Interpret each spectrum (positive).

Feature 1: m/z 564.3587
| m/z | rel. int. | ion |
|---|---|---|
| 87.0441 | 105 | C4H7O2+ |
| 89.0598 | 999 | C4H9O2+ |
| 133.0859 | 552 | C6H13O3+ |
| 177.1121 | 130 | C8H17O4+ |
Interpretation: dodecaethylene glycol, C24H50O13, [M+NH4]+, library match (level 2). SMILES OCCOCCOCCOCCOCCOCCOCCOCCOCCOCCOCCOCCO. tR 3.0 min.

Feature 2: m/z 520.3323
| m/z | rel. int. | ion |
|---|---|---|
| 87.0441 | 82 | C4H7O2+ |
| 89.0597 | 999 | C4H9O2+ |
| 133.0858 | 621 | C6H13O3+ |
| 177.1120 | 152 | C8H17O4+ |
Interpretation: undecaethylene glycol, C22H46O12, [M+NH4]+, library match (level 2). SMILES OCCOCCOCCOCCOCCOCCOCCOCCOCCOCCOCCO. tR 2.9 min.

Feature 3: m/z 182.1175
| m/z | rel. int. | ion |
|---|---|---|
| 55.0546 | 24 | C4H7+ (loss of C6H9NO2) |
| 83.0856 | 94 | C6H11+ (loss of C4H5NO2) |
| 100.1120 | 132 | C6H14N+ (loss of C4H2O2) |
| 122.1041 | 11 |  |
| 123.0440 | 21 | C7H7O2+ (loss of C3H9N) |
| 125.0471 | 47 | C6H7NO2+• |
| 136.0754 | 31 | C8H10NO+ (loss of C2H6O) |
| 165.0548 | 14 |  |
| 172.0685 | 15 |  |
| 182.1174 | 999 | C10H16NO2+ precursor |
Interpretation: Composition C10H16NO2+; not identified further. tR 2.9 min.

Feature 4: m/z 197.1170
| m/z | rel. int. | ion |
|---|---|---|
| 93.0698 | 114 | C7H9+ (loss of C4H8O3) |
| 107.0854 | 378 | C8H11+ (loss of C3H6O3) |
| 109.0647 | 117 | C7H9O+ (loss of C4H8O2) |
| 133.1010 | 392 | C10H13+ (loss of CH2O2 + H2O) |
| 135.1167 | 558 | C10H15+ (loss of CH2O3) |
| 137.0596 | 210 | C8H9O2+ (loss of C3H8O) |
| 161.0960 | 307 | C11H13O+ (loss of 2 H2O) |
| 165.0545 | 81 |  |
| 179.1065 | 999 | C11H15O2+ (loss of H2O) |
| 197.1170 | 792 | C11H17O3+ precursor |
Interpretation: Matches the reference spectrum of Loliolide. Formula C11H16O3, ion [M+H]+, structure CC1(C)CC(O)CC2(C)OC(=O)C=C12. tR 2.9 min.

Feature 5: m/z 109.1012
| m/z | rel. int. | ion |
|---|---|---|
| 55.0547 | 77 | C4H7+ (loss of C4H6) |
| 67.0546 | 999 | C5H7+ (loss of C3H6) |
| 79.0544 | 52 | C6H7+ (loss of C2H6) |
| 81.0700 | 319 | C6H9+ (loss of C2H4) |
| 107.0855 | 43 |  |
| 109.1012 | 900 | C8H13+ precursor |
Interpretation: Composition C8H13+; not identified further. tR 3.0 min.

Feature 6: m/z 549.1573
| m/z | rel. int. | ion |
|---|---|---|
| 89.0599 | 414 | C4H9O2+ |
| 133.0855 | 274 | C6H13O3+ |
| 177.1115 | 90 | C8H17O4+ |
| 203.9834 | 58 |  |
| 206.0552 | 192 | C9H11NaO4+• |
| 207.0623 | 187 | C9H12NaO4+ |
| 215.8283 | 57 |  |
| 363.8822 | 60 |  |
| 365.0836 | 128 | C15H18NaO9+ (loss of C9H12O4) |
| 549.1578 | 999 | C24H30NaO13+ precursor |
Interpretation: C24H30NaO13+; most likely C24H30O13 as [M+Na]+. No structure assigned. tR 2.9 min.
Structure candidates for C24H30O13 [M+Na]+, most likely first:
  COc1cc(C(=O)OCC2OC(Oc3c(OC)cc(CO)cc3OC)C(O)C(O)C2O)cc(OC)c1O (in silico): 16%
  COc1cc(C(=O)OCC2OC(Oc3cc(OC)c(OC)c(OC)c3)C(O)C(O)C2O)cc(OC)c1O: 7%
  COc1cc(OC)c(OC2OC(COC(=O)c3cc(OC)c(O)c(OC)c3)C(O)C(O)C2O)c(OC)c1 (in silico): 3%
  other: 74%

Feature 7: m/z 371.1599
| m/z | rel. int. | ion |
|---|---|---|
| 70.0654 | 73 | C4H8N+ |
| 105.0334 | 999 | C7H5O+ |
| 107.0490 | 110 | C7H7O+ |
| 115.0865 | 96 | C5H11N2O+ |
| 174.0912 | 988 | C11H12NO+ (loss of C9H11NO4) |
| 191.1181 | 47 | C11H15N2O+ (loss of C9H8O4) |
| 231.1128 | 91 | C13H15N2O2+ (loss of C7H8O3) |
| 237.1232 | 251 | C12H17N2O3+ (loss of C8H6O2) |
| 371.1590 | 86 | C20H23N2O5+ precursor |
Interpretation: C20H23N2O5+; most likely C20H22N2O5 as [M+H]+. No structure assigned. tR 2.9 min.
Structure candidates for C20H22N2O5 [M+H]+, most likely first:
  O=C(Cc1ccc(O)cc1)NC(CCCNC(=O)c1ccccc1)C(=O)O (in silico): 15%
  other: 85%

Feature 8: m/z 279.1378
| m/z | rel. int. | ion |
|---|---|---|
| 107.0490 | 132 | C7H7O+ (loss of C12H12O) |
| 117.0698 | 100 | C9H9+ (loss of C10H10O2) |
| 131.0491 | 122 | C9H7O+ (loss of C10H12O) |
| 135.0803 | 94 | C9H11O+ (loss of C10H8O) |
| 199.0750 | 88 | C13H11O2+ (loss of C6H8) |
| 211.0751 | 436 | C14H11O2+ (loss of C5H8) |
| 223.0755 | 84 | C15H11O2+ (loss of C4H8) |
| 225.0909 | 326 | C15H13O2+ (loss of C4H6) |
| 237.0909 | 574 | C16H13O2+ (loss of C3H6) |
| 279.1385 | 999 | C19H19O2+ precursor |
Interpretation: Composition C19H19O2+; not identified further. tR 2.9 min.

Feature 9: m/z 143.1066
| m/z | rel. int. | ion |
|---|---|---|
| 55.0547 | 140 | C4H7+ (loss of C4H8O2) |
| 57.0703 | 128 | C4H9+ (loss of C4H6O2) |
| 71.0494 | 999 | C4H7O+ (loss of C4H8O) |
| 73.0650 | 131 | C4H9O+ (loss of C4H6O) |
| 85.0648 | 514 | C5H9O+ (loss of C3H6O) |
| 97.1011 | 182 | C7H13+ (loss of CH2O2) |
| 107.0854 | 477 | C8H11+ (loss of 2 H2O) |
| 120.0235 | 131 |  |
| 125.0959 | 306 | C8H13O+ (loss of H2O) |
| 143.1064 | 147 | C8H15O2+ precursor |
Interpretation: Composition C8H15O2+; not identified further. tR 2.9 min.

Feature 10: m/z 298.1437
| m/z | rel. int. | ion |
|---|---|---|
| 93.0697 | 63 | C7H9+ |
| 107.0492 | 66 | C7H7O+ (loss of C11H13NO2) |
| 121.0647 | 876 | C8H9O+ (loss of C10H11NO2) |
| 161.0595 | 74 | C10H9O2+ (loss of C8H11NO) |
| 174.0911 | 36 | C11H12NO+ (loss of C7H8O2) |
| 178.0861 | 518 | C10H12NO2+ (loss of C8H8O) |
| 243.1013 | 82 | C15H15O3+ (loss of C3H5N) |
| 298.1434 | 999 | C18H20NO3+ precursor |
Interpretation: Composition C18H20NO3+; not identified further. tR 2.9 min.

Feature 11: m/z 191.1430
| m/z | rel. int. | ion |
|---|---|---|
| 105.0699 | 147 | C8H9+ (loss of C5H10O) |
| 107.0855 | 178 | C8H11+ (loss of C5H8O) |
| 109.1012 | 132 | C8H13+ (loss of C5H6O) |
| 121.1011 | 159 | C9H13+ (loss of C4H6O) |
| 131.0855 | 216 | C10H11+ (loss of C3H8O) |
| 133.1012 | 460 | C10H13+ (loss of C3H6O) |
| 135.0804 | 277 | C9H11O+ (loss of C4H8) |
| 149.1325 | 162 | C11H17+ (loss of C2H2O) |
| 173.1325 | 442 | C13H17+ (loss of H2O) |
| 191.1429 | 999 | C13H19O+ precursor |
Interpretation: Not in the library, but it fragments like b-Caryophyllene oxide (C=C1CCC2OC2(C)CCC2C1CC2(C)C) offset by -30.0470 = -C2H6. That gives C13H18O ([M+H]+). The formula is firmer than the structure. tR 3.0 min.

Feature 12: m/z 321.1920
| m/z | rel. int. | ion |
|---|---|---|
| 70.0654 | 273 | C4H8N+ |
| 71.0494 | 117 | C4H7O+ |
| 91.0541 | 139 | C7H7+ |
| 115.0865 | 133 | C5H11N2O+ |
| 136.0756 | 128 | C8H10NO+ (loss of C8H15N3O2) |
| 186.1235 | 393 | C8H16N3O2+ (loss of C8H9NO) |
| 261.1595 | 146 | C15H21N2O2+ (loss of CH4N2O) |
| 262.1436 | 367 | C15H20NO3+ (loss of CH5N3) |
| 304.1653 | 252 | C16H22N3O3+ (loss of NH3) |
| 321.1919 | 999 | C16H25N4O3+ precursor |
Interpretation: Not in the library, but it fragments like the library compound (NC(=NCCCC(N)C(=O)O)NC(=O)Cc1ccccc1) offset by +28.0313 = +C2H4. Formula C16H24N4O3, [M+H]+. The formula is firmer than the structure. tR 2.9 min.

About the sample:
Source given for the study: environmental samples
Mass spectrometer: Q Exactive
Method: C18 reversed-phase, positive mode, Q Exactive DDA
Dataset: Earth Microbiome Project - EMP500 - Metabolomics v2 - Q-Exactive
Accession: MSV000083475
